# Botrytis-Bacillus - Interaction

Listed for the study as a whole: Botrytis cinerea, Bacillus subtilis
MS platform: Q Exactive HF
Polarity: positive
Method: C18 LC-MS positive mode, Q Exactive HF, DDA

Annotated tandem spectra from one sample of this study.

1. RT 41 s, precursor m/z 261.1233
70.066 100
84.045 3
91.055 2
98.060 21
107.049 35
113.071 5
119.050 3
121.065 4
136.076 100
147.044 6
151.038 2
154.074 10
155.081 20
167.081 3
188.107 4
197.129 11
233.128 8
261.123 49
[M+H]+, C14H16N2O3, C1(Cc2ccc(O)cc2)N=C(O)C2CCCN2C1=O, cyclo(tyrosyl-prolyl) [level 2]

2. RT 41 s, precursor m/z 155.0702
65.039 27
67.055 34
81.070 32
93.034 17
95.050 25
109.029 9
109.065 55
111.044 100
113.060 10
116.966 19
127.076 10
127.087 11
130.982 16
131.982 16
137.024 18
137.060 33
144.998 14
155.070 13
Fragments: 111.044 C6H7O2+, 109.065 C7H9O+. Likely formula C8H10O3 ([M+H]+, ion C8H11O3+).

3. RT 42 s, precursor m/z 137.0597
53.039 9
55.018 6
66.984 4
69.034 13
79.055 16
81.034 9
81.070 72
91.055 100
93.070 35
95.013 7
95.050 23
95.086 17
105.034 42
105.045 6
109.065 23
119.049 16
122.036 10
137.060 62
Fragments: 91.055 C7H7+, 81.070 C6H9+. The ion is C8H9O2+. Likely class: Benzene and substituted derivatives. May be an in-source fragment of 2.

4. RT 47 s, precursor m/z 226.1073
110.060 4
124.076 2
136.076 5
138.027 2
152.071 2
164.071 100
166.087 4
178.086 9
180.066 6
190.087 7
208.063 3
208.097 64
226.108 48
Likely formula C11H15NO4 ([M+H]+, ion C11H16NO4+).

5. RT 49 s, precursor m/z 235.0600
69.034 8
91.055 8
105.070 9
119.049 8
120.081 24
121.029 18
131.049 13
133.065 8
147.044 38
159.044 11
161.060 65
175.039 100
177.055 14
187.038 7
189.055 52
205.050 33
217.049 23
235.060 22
Assigned ions: 175.039 C10H7O3+, 161.060 C10H9O2+. Level 4: C12H11O5+.

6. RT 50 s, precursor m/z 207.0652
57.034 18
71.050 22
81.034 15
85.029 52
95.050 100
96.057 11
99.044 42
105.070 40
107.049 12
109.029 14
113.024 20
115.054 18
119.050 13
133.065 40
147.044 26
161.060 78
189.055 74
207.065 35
Assigned ions: 189.055 C11H9O3+, 161.060 C10H9O2+, 133.065 C9H9O+, 99.044 C5H7O2+, 95.050 C6H7O+, 85.029 C4H5O2+. The ion is C11H11O4+.

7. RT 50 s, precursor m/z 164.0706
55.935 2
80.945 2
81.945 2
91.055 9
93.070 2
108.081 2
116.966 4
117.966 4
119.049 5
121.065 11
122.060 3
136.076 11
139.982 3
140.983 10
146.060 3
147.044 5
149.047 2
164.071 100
The ion is C9H10NO2+.

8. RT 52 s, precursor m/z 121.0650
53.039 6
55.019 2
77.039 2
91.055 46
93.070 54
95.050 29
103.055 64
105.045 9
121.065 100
Main product ions: 103.055 C8H7+, 93.070 C7H9+, 91.055 C7H7+. The ion is C8H9O+. Likely class: Benzene and substituted derivatives.

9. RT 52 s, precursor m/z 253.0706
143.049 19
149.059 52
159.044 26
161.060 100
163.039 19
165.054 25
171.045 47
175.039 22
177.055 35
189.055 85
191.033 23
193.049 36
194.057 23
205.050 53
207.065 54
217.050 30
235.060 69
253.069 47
Likely formula C12H12O6 ([M+H]+, ion C12H13O6+).

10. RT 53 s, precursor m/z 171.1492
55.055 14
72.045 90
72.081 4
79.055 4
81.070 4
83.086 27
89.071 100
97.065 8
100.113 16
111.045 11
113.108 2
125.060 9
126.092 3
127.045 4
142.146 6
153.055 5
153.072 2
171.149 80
Fragments: 100.113 C6H14N+, 97.065 C6H9O+, 89.071 C3H9N2O+, 83.086 C6H11+, 72.045 C3H6NO+, 55.055 C4H7+. Likely formula C9H18N2O ([M+H]+, ion C9H19N2O+).
Chance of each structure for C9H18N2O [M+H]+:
3-Cyclohexyl-1,1-dimethylurea, CN(C)C(=O)NC1CCCCC1 0.41
not listed 0.59

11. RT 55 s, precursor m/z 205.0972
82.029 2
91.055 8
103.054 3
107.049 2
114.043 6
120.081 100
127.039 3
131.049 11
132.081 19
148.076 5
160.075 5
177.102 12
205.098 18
The ion is C11H13N2O2+.

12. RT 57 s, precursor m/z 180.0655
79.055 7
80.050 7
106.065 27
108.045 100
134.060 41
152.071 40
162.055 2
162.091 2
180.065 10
Assigned ions: 152.071 C8H10NO2+, 134.060 C8H8NO+, 108.045 C6H6NO+, 106.065 C7H8N+, 80.050 C5H6N+, 79.055 C6H7+. The ion is C9H10NO3+.
Chance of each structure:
2-[2-formyl-5-(hydroxymethyl)pyrrol-1-yl]propanoic acid, CC(C(=O)O)n1c(C=O)ccc1CO as [M+H-H2O]+ (in silico) 0.17
CC1C(=O)OCc2ccc(C=O)n21 as [M+H]+ 0.04
not listed 0.79

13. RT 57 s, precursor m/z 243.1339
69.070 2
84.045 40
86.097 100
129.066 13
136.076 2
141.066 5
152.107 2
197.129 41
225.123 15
Fragments: 197.129 C10H17N2O2+, 86.097 C5H12N+, 84.045 C4H6NO+. Likely formula C11H18N2O4 ([M+H]+, ion C11H19N2O4+). Likely class: Carboxylic acids and derivatives.
Chance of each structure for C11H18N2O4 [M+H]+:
3-(5-butan-2-yl-3,6-dioxopiperazin-2-yl)propanoic acid, CCC(C)C1NC(=O)C(CCC(=O)O)NC1=O 0.07
PyroglutamylIsoleucine, CCC(C)C(NC(=O)C1CCC(=O)N1)C(=O)O 0.06
Pyroglutamylleucine, CC(C)CC(NC(=O)C1CCC(=O)N1)C(=O)O 0.05
not listed 0.82

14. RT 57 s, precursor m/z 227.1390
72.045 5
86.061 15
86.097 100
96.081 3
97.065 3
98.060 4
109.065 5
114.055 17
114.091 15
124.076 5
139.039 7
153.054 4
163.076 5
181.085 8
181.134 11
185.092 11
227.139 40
Main product ions: 114.091 C6H12NO+, 114.055 C5H8NO2+, 86.097 C5H12N+. Likely formula C11H18N2O3 ([M+H]+, ion C11H19N2O3+).
Chance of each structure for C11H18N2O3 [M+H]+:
CC(C)CC1NC(=O)C2C(O)CCN2C1=O 0.07
cyclo(L-Leu-L-4-Hyp), CC(C)CC1NC(=O)C2CC(O)CN2C1=O 0.06
CC(C)CC1N=C(O)C2CCC(O)N2C1=O 0.04
not listed 0.83

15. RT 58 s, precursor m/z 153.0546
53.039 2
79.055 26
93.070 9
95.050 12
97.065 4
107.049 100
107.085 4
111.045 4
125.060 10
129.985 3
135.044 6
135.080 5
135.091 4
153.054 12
Peaks explained: 135.044 C8H7O2+, 125.060 C7H9O2+, 107.049 C7H7O+, 95.050 C6H7O+, 79.055 C6H7+. The ion is C8H9O3+. Likely class: Phenols.

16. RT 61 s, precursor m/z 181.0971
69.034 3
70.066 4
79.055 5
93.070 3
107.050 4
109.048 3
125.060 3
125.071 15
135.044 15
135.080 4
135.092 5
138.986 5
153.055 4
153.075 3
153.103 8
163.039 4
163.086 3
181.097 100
The ion is C9H13N2O2+.

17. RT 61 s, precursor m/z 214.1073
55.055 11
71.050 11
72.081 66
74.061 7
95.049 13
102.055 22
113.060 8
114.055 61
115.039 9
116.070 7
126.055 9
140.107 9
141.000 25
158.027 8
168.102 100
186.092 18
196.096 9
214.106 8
Fragments: 168.102 C9H14NO2+, 114.055 C5H8NO2+, 102.055 C4H8NO2+, 72.081 C4H10N+. The ion is C10H16NO4+.

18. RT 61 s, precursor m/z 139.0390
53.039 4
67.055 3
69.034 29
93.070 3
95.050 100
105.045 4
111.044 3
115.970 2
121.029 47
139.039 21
Likely formula C7H6O3 ([M+H]+, ion C7H7O3+).
Chance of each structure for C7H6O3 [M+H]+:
4-Hydroxybenzoic acid, O=C(O)c1ccc(O)cc1 0.39
3-hydroxybenzoic acid, O=C(O)c1cccc(O)c1 0.12
Salicylic acid, O=C(O)c1ccccc1O 0.03
not listed 0.46

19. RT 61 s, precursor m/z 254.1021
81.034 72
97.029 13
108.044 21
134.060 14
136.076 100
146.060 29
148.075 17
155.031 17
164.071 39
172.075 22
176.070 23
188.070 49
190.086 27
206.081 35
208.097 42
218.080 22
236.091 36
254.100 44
The ion is C12H16NO5+.
Chance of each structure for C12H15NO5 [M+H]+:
O=Cc1ccc2n1CC1(CC(O)C(CO)O1)OC2 0.27
O=Cc1ccc2n1CC1(CC(O)C(O)CO1)OC2 0.15
O=Cc1ccc2n1CC1(CC2)OC(O)C(CO)O1 0.05
not listed 0.53

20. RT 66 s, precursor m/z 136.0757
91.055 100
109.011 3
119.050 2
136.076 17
The ion is C8H10NO+. May be an in-source fragment.

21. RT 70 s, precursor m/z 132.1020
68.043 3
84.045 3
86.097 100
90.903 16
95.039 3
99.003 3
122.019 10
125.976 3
Likely formula C6H13NO2 ([M+H]+, ion C6H14NO2+).
Chance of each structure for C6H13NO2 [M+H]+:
Leucine, CC(C)CC(N)C(=O)O 0.29
Isoleucine, CCC(C)C(N)C(=O)O 0.13
Norleucine, CCCCC(N)C(=O)O 0.03
not listed 0.55

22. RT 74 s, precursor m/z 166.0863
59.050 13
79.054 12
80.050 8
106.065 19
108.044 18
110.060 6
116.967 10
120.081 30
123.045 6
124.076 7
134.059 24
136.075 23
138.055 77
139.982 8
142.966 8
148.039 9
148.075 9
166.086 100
Likely formula C9H11NO2 ([M+H]+, ion C9H12NO2+).
Chance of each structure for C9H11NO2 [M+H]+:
Ethyl 3-aminobenzoate, CCOC(=O)c1cccc(N)c1 0.15
5-(3-Pyridyl)-2-hydroxytetrahydrofuran, OC1CCC(c2cccnc2)O1 0.14
5-methoxy-3,4-dihydro-2H-1,4-benzoxazine, COc1cccc2c1NCCO2 0.04
not listed 0.67

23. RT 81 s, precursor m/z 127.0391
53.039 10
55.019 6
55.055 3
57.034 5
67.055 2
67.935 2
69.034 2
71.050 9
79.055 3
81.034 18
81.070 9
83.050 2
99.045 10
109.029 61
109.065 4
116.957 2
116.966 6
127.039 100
Main product ions: 109.029 C6H5O2+, 99.045 C5H7O2+, 81.034 C5H5O+, 53.039 C4H5+. The ion is C6H7O3+. May be an in-source fragment.

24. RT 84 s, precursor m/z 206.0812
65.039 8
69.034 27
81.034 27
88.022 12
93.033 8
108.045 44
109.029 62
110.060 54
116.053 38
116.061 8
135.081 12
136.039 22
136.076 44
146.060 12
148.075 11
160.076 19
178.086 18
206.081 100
The ion is C11H12NO3+.
Chance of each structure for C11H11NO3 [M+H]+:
1-(4-hydroxyphenyl)-3-methylpyrrolidine-2,5-dione, CC1CC(=O)N(c2ccc(O)cc2)C1=O 0.16
1-(4-hydroxyphenyl)piperidine-2,6-dione, O=C1CCCC(=O)N1c1ccc(O)cc1 0.03
not listed 0.81

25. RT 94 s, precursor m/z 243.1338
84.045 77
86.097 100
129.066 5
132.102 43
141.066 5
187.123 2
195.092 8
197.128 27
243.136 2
Fragment formulas: 86.097 C5H12N+, 84.045 C4H6NO+. The ion is C11H19N2O4+.

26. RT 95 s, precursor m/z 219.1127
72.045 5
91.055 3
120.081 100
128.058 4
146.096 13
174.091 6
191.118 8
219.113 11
The ion is C12H15N2O2+. Likely class: Carboxylic acids and derivatives.

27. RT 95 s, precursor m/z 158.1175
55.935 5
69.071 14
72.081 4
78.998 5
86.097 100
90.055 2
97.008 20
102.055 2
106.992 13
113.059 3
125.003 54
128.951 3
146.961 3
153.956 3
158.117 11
The ion is C8H16NO2+. May be an in-source fragment.

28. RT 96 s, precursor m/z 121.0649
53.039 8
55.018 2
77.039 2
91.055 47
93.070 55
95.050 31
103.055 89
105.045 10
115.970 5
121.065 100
The ion is C8H9O+.

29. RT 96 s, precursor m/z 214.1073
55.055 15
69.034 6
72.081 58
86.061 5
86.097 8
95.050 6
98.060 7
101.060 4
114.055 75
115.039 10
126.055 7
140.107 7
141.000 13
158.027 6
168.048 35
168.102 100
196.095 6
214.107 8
Fragment formulas: 168.102 C9H14NO2+, 114.055 C5H8NO2+, 72.081 C4H10N+, 55.055 C4H7+. The ion is C10H16NO4+.
